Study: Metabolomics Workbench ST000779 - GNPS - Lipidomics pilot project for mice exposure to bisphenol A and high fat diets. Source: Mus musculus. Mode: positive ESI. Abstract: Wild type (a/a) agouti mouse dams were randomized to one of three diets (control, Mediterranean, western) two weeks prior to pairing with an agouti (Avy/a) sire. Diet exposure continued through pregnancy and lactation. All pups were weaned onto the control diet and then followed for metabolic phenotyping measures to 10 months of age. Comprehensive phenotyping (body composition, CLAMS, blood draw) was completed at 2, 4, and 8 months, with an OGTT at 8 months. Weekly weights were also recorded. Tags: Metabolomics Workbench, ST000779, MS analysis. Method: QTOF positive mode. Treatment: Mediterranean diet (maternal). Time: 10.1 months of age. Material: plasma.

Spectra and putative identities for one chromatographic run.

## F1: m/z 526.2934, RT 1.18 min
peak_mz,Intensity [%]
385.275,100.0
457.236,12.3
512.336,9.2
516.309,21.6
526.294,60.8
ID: [M+H]+ of LPE 22:6, C27H44NO7P (rule-based lipid annotation). Double-bond position and branching are not determined.

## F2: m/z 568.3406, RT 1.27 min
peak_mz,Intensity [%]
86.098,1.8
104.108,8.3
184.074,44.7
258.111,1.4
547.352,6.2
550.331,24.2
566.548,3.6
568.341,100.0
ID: [M+H]+ of LPC 22:6, C30H50NO7P (rule-based lipid annotation). The chain is known only by its carbons and double bonds.

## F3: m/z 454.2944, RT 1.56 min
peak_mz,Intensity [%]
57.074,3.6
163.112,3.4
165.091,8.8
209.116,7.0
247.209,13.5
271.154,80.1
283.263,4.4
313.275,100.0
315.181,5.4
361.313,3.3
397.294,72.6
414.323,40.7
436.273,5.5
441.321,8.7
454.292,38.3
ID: [M+H]+ of LPE 16:0, C21H44NO7P (rule-based lipid annotation).

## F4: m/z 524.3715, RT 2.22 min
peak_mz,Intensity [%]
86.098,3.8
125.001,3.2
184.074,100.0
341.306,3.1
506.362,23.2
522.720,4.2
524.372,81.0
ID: Level 3: LPC 18:0 | C26H54NO7P | [M+H]+. Branching and the place of the chain on the backbone are not determined.

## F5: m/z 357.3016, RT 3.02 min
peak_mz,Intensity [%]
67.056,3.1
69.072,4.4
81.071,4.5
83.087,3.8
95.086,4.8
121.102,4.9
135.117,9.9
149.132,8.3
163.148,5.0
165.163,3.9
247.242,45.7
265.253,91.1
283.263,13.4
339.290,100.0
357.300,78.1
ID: C21H40O4, seen as [M+H]+: MG 18:1.

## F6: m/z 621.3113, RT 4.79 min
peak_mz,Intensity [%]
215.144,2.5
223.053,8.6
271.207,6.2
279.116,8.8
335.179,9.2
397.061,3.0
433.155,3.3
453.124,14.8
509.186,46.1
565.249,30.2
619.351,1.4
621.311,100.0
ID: C33H51O7P2+; most likely C33H50O7P2 as [M+H]+. No structure assigned. Class: Benzene and substituted derivatives.
Candidates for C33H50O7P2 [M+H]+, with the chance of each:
- 30% CC(C)(C)c1ccc(OP2OCC3(CO2)COP(=O)(Oc2ccc(C(C)(C)C)cc2C(C)(C)C)OC3)c(C(C)(C)C)c1
- 4% CC(C)(C)c1ccc(OP2(=O)OCC3(CO2)COP(=O)(c2ccc(C(C)(C)C)cc2C(C)(C)C)OC3)c(C(C)(C)C)c1 (in silico)
- 66% something else

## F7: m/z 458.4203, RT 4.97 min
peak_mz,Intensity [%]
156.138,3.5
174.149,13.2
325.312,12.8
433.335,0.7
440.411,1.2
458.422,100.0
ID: Ion formula C27H56NO4+; adduct and structure open.

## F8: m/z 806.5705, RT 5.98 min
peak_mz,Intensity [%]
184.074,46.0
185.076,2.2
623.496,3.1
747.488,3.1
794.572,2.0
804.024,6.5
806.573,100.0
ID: Lipid: PC 38:6 (C46H80NO8P, [M+H]+).

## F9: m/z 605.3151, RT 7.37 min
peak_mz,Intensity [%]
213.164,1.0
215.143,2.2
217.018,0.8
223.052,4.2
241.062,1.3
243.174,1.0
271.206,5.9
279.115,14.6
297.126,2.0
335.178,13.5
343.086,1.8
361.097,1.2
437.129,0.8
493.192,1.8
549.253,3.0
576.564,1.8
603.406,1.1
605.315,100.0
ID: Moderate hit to Bis (2,4-di-tert-butylphenyl) pentaerythritol diphosphite, CC(C)(C)c1ccc(OP2OCC3(CO2)COP(Oc2ccc(C(C)(C)C)cc2C(C)(C)C)OC3)c(C(C)(C)C)c1; C33H50O6P2 as [M+H]+. The formula is firmer than the structure.

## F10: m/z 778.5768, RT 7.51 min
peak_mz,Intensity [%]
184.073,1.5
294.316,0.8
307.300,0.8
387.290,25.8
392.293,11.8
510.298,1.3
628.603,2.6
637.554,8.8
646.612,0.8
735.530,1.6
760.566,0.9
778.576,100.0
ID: Ion formula C45H81NO7P+; adduct and structure open.

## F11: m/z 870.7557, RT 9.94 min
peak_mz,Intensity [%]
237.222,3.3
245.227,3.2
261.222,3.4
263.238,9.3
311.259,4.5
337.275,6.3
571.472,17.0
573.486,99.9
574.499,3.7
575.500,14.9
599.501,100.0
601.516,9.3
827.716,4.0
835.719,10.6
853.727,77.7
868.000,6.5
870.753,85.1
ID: Level 3: TG 52:5 | C55H96O6 | [M+NH4]+.

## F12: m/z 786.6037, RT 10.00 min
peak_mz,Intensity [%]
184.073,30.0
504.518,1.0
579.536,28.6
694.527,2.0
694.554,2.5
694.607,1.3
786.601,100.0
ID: PC 36:2, C44H84NO8P, [M+H]+; phosphatidylcholine by its class-specific fragments.

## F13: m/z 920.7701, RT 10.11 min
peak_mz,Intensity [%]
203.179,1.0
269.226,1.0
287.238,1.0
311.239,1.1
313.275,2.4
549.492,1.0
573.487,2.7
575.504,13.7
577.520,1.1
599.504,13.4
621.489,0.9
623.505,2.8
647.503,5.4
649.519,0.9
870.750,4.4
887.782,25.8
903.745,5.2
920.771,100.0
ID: Level 3: TG 56:8 | C59H98O6 | [M+NH4]+.

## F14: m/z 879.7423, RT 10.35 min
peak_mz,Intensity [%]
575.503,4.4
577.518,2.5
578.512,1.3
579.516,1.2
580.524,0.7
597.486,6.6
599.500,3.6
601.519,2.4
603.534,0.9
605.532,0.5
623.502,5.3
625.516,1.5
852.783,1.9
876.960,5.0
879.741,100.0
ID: C55H100NaO6+; most likely C55H100O6 as [M+Na]+. No structure assigned. Class: Glycerolipids.

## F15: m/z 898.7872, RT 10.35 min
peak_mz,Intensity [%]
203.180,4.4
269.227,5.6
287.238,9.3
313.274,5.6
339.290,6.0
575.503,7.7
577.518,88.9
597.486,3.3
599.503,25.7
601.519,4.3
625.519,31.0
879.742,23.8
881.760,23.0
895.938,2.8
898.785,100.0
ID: Lipid: TG 54:5 (C57H100O6, [M+NH4]+).
